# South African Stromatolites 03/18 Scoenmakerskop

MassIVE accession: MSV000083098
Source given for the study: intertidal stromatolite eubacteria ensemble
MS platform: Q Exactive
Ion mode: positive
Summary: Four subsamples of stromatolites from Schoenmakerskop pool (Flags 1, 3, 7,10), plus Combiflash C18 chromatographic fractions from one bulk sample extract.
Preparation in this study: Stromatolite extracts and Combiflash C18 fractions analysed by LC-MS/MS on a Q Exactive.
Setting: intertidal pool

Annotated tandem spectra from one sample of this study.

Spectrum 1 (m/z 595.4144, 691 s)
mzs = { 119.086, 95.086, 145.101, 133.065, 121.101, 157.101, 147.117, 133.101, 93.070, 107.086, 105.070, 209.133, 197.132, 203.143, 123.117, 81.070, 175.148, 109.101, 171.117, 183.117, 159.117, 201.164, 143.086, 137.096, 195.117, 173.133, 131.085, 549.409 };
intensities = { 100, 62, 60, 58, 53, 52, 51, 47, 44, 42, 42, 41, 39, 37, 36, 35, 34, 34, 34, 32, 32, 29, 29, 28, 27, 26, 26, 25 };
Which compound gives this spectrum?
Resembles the [M+H]+ spectrum of Astaxanthin (CC(C=CC=C(C)C=CC1C(C)C(=O)C(=O)CC1(C)C)=CC=CC=C(C)C=CC=C(C)C=CC1C(C)C(=O)C(=O)CC1(C)C, m/z 597.3938); the precursor differs by +CH2 -O. Ion C41H55O3+, neutral C41H54O3. Treat the relationship as a lead only.
Peak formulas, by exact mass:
209.133 C16H17+
197.132 C15H17+
195.117 C15H15+
183.117 C14H15+
173.133 C13H17+
171.117 C13H15+
159.117 C12H15+
157.101 C12H13+
147.117 C11H15+
145.101 C11H13+
143.086 C11H11+
137.096 C9H13O+
133.065 C9H9O+
131.085 C10H11+
123.117 C9H15+
119.086 C9H11+
109.101 C8H13+
107.086 C8H11+
105.070 C8H9+
95.086 C7H11+
93.070 C7H9+
81.070 C6H9+

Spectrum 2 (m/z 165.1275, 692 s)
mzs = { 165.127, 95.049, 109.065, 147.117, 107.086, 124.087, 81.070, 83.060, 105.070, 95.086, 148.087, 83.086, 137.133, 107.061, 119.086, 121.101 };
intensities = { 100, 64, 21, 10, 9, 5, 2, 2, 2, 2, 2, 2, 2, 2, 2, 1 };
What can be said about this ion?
Ion formula C11H17O+; adduct and structure open. Confidence 1.00.
Peak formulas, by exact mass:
165.127 C11H17O+ precursor
147.117 C11H15+ (loss of H2O)
109.065 C7H9O+ (loss of C4H8)
107.086 C8H11+ (loss of C3H6O)
95.049 C6H7O+ (loss of C5H10)

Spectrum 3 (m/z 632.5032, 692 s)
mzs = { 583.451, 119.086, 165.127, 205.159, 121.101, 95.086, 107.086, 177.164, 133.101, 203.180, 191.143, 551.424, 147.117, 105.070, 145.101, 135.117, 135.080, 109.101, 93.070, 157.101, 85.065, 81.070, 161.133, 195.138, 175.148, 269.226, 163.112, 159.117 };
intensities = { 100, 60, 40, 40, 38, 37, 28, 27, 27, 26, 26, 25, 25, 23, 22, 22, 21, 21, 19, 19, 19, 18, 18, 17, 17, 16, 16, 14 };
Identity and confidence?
Likely formula C42H62O3 ([M+NH4]+, ion C42H66NO3+). Likely class: Prenol lipids. Confidence 0.92.
Peak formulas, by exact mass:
583.451 C41H59O2+ (loss of CH7NO)
551.424 C40H55O+ (loss of C2H11NO2)
269.226 C20H29+
205.159 C14H21O+
203.180 C15H23+
195.138 C12H19O2+
191.143 C13H19O+
177.164 C13H21+
175.148 C13H19+
165.127 C11H17O+
163.112 C11H15O+
161.133 C12H17+
159.117 C12H15+
157.101 C12H13+
147.117 C11H15+
145.101 C11H13+
135.117 C10H15+
135.080 C9H11O+
119.086 C9H11+
109.101 C8H13+
107.086 C8H11+
105.070 C8H9+
95.086 C7H11+
93.070 C7H9+
85.065 C5H9O+
81.070 C6H9+

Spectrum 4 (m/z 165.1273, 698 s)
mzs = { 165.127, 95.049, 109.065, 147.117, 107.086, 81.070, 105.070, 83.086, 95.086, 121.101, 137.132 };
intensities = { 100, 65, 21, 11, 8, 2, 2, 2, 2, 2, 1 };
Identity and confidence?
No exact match. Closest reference: Cashmeran, CC1C(C)(C)C2=C(C(=O)CCC2)C1(C)C ([M+H]+ 207.1743), shifted by -42.0470 (-C3H6). Formula C11H16O, [M+H]+. The formula is firmer than the structure.
Peak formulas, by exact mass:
165.127 C11H17O+ precursor
147.117 C11H15+ (loss of H2O)
109.065 C7H9O+ (loss of C4H8)
107.086 C8H11+ (loss of C3H6O)
105.070 C8H9+ (loss of C3H8O)
95.086 C7H11+ (loss of C4H6O)
95.049 C6H7O+ (loss of C5H10)
81.070 C6H9+ (loss of C5H8O)

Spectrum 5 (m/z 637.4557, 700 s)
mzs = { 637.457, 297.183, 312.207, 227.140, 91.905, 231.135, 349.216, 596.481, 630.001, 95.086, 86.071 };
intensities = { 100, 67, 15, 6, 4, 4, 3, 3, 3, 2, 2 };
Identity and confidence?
No confident match or formula.

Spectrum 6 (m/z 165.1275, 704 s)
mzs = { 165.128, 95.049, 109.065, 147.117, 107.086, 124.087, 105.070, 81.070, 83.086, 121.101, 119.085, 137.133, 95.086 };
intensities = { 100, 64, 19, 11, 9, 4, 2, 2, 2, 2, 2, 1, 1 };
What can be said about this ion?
Ion formula C11H17O+; adduct and structure open. Confidence 1.00.
Peak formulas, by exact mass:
165.128 C11H17O+ precursor
147.117 C11H15+ (loss of H2O)
109.065 C7H9O+ (loss of C4H8)
107.086 C8H11+ (loss of C3H6O)
95.049 C6H7O+ (loss of C5H10)

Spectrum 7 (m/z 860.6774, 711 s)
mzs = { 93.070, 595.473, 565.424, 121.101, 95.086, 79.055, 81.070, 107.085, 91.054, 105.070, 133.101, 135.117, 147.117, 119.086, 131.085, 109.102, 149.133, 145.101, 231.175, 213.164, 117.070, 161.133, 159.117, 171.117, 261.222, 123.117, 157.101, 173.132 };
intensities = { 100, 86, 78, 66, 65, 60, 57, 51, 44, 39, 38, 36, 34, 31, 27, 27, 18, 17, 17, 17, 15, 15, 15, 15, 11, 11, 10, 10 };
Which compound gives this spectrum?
Lipid: TG 52:10 (C55H86O6, [M+NH4]+).
Peak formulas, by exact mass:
595.473 C39H63O4+
565.424 C37H57O4+
261.222 C18H29O+
231.175 C16H23O+
213.164 C16H21+
173.132 C13H17+
171.117 C13H15+
161.133 C12H17+
159.117 C12H15+
157.101 C12H13+
149.133 C11H17+
147.117 C11H15+
145.101 C11H13+
135.117 C10H15+
131.085 C10H11+
123.117 C9H15+
119.086 C9H11+
117.070 C9H9+
109.102 C8H13+
107.085 C8H11+
105.070 C8H9+
95.086 C7H11+
93.070 C7H9+
91.054 C7H7+
81.070 C6H9+
79.055 C6H7+

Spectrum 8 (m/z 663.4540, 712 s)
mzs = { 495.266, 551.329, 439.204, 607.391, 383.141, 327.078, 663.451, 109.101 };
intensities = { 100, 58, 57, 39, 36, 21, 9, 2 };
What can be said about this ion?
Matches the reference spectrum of Tris(2,4-di-tert-butylphenyl)phosphate. Formula C42H63O4P, ion [M+H]+, structure CC(C)(C)c1ccc(OP(=O)(Oc2ccc(C(C)(C)C)cc2C(C)(C)C)Oc2ccc(C(C)(C)C)cc2C(C)(C)C)c(C(C)(C)C)c1.
Peak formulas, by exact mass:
663.451 C42H64O4P+ precursor
607.391 C38H56O4P+ (loss of C4H8)
551.329 C34H48O4P+
495.266 C30H40O4P+
439.204 C26H32O4P+
383.141 C22H24O4P+

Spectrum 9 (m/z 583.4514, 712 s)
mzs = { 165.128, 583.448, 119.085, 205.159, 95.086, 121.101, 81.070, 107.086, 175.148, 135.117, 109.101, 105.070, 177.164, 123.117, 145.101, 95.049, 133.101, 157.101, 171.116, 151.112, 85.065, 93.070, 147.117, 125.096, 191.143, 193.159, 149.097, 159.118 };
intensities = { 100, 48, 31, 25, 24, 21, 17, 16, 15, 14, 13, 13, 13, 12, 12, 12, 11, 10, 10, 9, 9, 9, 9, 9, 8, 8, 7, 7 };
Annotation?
Precursor ion composition C41H59O2+; no structure assigned.
Peak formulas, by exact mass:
583.448 C41H59O2+ precursor
205.159 C14H21O+
193.159 C13H21O+
191.143 C13H19O+
177.164 C13H21+
175.148 C13H19+
171.116 C13H15+
165.128 C11H17O+
159.118 C12H15+
157.101 C12H13+
151.112 C10H15O+
149.097 C10H13O+
147.117 C11H15+
145.101 C11H13+
135.117 C10H15+
125.096 C8H13O+
123.117 C9H15+
119.085 C9H11+
109.101 C8H13+
107.086 C8H11+
105.070 C8H9+
95.086 C7H11+
95.049 C6H7O+
93.070 C7H9+
85.065 C5H9O+
81.070 C6H9+

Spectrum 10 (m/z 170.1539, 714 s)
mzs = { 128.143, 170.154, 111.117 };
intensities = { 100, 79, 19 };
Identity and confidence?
Likely formula C10H19NO ([M+H]+, ion C10H20NO+). Confidence 0.92.
Peak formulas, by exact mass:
170.154 C10H20NO+ precursor
128.143 C8H18N+ (loss of C2H2O)
111.117 C8H15+ (loss of C2H5NO)

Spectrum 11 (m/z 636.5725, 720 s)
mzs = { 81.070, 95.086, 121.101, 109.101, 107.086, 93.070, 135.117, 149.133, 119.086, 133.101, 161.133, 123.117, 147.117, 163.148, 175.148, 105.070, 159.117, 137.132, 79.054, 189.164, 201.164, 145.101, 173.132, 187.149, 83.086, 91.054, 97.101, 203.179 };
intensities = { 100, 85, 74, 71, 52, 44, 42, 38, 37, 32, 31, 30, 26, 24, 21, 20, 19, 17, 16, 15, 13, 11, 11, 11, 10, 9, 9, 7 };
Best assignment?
Likely formula C43H70O2 ([M+NH4]+, ion C43H74NO2+). Confidence 0.76.
Peak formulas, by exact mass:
203.179 C15H23+
201.164 C15H21+
189.164 C14H21+
187.149 C14H19+
175.148 C13H19+
173.132 C13H17+
163.148 C12H19+
161.133 C12H17+
159.117 C12H15+
149.133 C11H17+
147.117 C11H15+
145.101 C11H13+
137.132 C10H17+
135.117 C10H15+
123.117 C9H15+
119.086 C9H11+
109.101 C8H13+
107.086 C8H11+
105.070 C8H9+
97.101 C7H13+
95.086 C7H11+
93.070 C7H9+
91.054 C7H7+
83.086 C6H11+
81.070 C6H9+
79.054 C6H7+

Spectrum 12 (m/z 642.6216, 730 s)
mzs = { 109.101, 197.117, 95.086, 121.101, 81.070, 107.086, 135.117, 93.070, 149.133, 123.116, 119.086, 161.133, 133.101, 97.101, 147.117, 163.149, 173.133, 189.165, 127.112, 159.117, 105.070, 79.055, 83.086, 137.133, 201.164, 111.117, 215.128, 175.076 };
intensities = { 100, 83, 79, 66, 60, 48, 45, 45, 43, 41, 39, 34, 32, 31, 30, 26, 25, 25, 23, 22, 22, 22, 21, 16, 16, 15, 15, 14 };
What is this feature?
Likely formula C43H76O2 ([M+NH4]+, ion C43H80NO2+). Confidence 0.91.
Peak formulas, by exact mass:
201.164 C15H21+
189.165 C14H21+
175.076 C11H11O2+
173.133 C13H17+
163.149 C12H19+
161.133 C12H17+
159.117 C12H15+
149.133 C11H17+
147.117 C11H15+
137.133 C10H17+
135.117 C10H15+
127.112 C8H15O+
123.116 C9H15+
119.086 C9H11+
111.117 C8H15+
109.101 C8H13+
107.086 C8H11+
105.070 C8H9+
97.101 C7H13+
95.086 C7H11+
93.070 C7H9+
83.086 C6H11+
81.070 C6H9+
79.055 C6H7+
Structure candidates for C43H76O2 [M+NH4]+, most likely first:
CCCCCCC=CCCCCCCCC(=O)OC1CCC2(C)C(CCC3C2CCC2(C)C(C(C)CCCC(C)C)CCC32)C1: 0.10
none of these: 0.90

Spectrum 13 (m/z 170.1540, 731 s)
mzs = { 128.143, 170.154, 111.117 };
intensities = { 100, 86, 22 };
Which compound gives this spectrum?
Likely formula C10H19NO ([M+H]+, ion C10H20NO+). Confidence 0.92.
Peak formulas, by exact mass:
170.154 C10H20NO+ precursor
128.143 C8H18N+ (loss of C2H2O)
111.117 C8H15+ (loss of C2H5NO)

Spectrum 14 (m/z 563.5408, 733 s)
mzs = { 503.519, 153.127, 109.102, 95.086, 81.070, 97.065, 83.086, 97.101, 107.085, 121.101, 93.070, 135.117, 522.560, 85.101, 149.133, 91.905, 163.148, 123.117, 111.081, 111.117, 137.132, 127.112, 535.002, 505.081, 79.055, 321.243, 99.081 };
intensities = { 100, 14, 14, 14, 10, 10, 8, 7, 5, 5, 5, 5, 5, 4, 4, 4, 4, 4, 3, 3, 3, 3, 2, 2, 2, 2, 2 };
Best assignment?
The ion is best explained as C37H71O3+.
Peak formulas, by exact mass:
503.519 C35H67O+ (loss of C2H4O2)
153.127 C10H17O+
149.133 C11H17+
135.117 C10H15+
109.102 C8H13+
107.085 C8H11+
97.101 C7H13+
97.065 C6H9O+
95.086 C7H11+
93.070 C7H9+
85.101 C6H13+
83.086 C6H11+
81.070 C6H9+

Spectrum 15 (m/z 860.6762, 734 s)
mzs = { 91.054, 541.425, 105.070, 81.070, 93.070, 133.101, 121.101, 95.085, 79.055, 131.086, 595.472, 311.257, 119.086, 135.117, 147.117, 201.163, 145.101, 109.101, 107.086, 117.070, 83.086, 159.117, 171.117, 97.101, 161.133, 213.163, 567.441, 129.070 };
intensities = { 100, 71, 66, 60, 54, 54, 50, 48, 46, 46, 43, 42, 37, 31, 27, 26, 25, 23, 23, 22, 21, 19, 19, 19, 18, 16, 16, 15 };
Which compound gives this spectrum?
Lipid: TG 52:10 (C55H86O6, [M+NH4]+).
Peak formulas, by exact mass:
595.472 C39H63O4+
567.441 C37H59O4+
541.425 C35H57O4+
311.257 C19H35O3+
213.163 C16H21+
201.163 C15H21+
171.117 C13H15+
161.133 C12H17+
159.117 C12H15+
147.117 C11H15+
145.101 C11H13+
135.117 C10H15+
131.086 C10H11+
129.070 C10H9+
119.086 C9H11+
117.070 C9H9+
109.101 C8H13+
107.086 C8H11+
105.070 C8H9+
97.101 C7H13+
95.085 C7H11+
93.070 C7H9+
91.054 C7H7+
83.086 C6H11+
81.070 C6H9+
79.055 C6H7+

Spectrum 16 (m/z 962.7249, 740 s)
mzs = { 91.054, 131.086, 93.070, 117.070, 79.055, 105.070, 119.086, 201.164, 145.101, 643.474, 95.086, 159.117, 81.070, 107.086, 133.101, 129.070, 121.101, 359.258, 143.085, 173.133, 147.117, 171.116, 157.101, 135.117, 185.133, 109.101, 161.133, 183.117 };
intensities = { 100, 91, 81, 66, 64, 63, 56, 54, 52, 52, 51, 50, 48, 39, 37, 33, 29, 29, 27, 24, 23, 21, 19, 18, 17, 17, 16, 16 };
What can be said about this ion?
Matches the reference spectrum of TG 60:15: C63H92O6, ion [M+NH4]+.
Peak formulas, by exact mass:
643.474 C43H63O4+
359.258 C23H35O3+
201.164 C15H21+
185.133 C14H17+
183.117 C14H15+
173.133 C13H17+
171.116 C13H15+
161.133 C12H17+
159.117 C12H15+
157.101 C12H13+
147.117 C11H15+
145.101 C11H13+
143.085 C11H11+
135.117 C10H15+
131.086 C10H11+
129.070 C10H9+
119.086 C9H11+
117.070 C9H9+
109.101 C8H13+
107.086 C8H11+
105.070 C8H9+
95.086 C7H11+
93.070 C7H9+
91.054 C7H7+

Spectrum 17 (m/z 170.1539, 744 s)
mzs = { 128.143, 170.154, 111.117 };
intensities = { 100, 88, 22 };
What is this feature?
Likely formula C10H19NO ([M+H]+, ion C10H20NO+). Confidence 0.92.
Peak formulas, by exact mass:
170.154 C10H20NO+ precursor
128.143 C8H18N+ (loss of C2H2O)
111.117 C8H15+ (loss of C2H5NO)

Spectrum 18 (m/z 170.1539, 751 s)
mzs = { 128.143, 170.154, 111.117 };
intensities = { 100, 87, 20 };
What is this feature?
Likely formula C10H19NO ([M+H]+, ion C10H20NO+). Confidence 0.92.
Peak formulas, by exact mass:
170.154 C10H20NO+ precursor
128.143 C8H18N+ (loss of C2H2O)
111.117 C8H15+ (loss of C2H5NO)

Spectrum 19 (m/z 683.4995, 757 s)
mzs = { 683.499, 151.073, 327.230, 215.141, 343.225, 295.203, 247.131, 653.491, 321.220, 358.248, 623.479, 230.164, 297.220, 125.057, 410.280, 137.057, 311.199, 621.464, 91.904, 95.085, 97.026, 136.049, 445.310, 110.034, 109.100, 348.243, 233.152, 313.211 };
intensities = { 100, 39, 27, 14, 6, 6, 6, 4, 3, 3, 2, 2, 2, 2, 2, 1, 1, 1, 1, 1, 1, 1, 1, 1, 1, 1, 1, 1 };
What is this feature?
Unknown.

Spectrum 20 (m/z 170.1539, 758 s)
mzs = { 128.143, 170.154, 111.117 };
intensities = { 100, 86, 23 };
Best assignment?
Likely formula C10H19NO ([M+H]+, ion C10H20NO+). Confidence 0.92.
Peak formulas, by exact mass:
170.154 C10H20NO+ precursor
128.143 C8H18N+ (loss of C2H2O)
111.117 C8H15+ (loss of C2H5NO)

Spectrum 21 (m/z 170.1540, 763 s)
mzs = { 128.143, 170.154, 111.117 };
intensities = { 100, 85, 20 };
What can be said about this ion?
Likely formula C10H19NO ([M+H]+, ion C10H20NO+). Confidence 0.92.
Peak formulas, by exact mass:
170.154 C10H20NO+ precursor
128.143 C8H18N+ (loss of C2H2O)
111.117 C8H15+ (loss of C2H5NO)

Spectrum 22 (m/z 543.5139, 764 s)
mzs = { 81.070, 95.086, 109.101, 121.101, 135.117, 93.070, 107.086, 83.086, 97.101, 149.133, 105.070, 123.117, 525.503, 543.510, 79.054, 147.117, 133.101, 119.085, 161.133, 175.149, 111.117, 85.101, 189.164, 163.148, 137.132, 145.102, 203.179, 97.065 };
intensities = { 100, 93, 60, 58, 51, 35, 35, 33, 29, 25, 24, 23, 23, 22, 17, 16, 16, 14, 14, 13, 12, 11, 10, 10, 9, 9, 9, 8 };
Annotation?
Ion formula probably C37H67O2+. Confidence 0.76.
Peak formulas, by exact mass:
543.510 C37H67O2+ precursor
525.503 C37H65O+ (loss of H2O)
203.179 C15H23+
189.164 C14H21+
175.149 C13H19+
163.148 C12H19+
161.133 C12H17+
149.133 C11H17+
147.117 C11H15+
145.102 C11H13+
137.132 C10H17+
135.117 C10H15+
123.117 C9H15+
119.085 C9H11+
111.117 C8H15+
109.101 C8H13+
107.086 C8H11+
105.070 C8H9+
97.101 C7H13+
97.065 C6H9O+
95.086 C7H11+
93.070 C7H9+
85.101 C6H13+
83.086 C6H11+
81.070 C6H9+
79.054 C6H7+
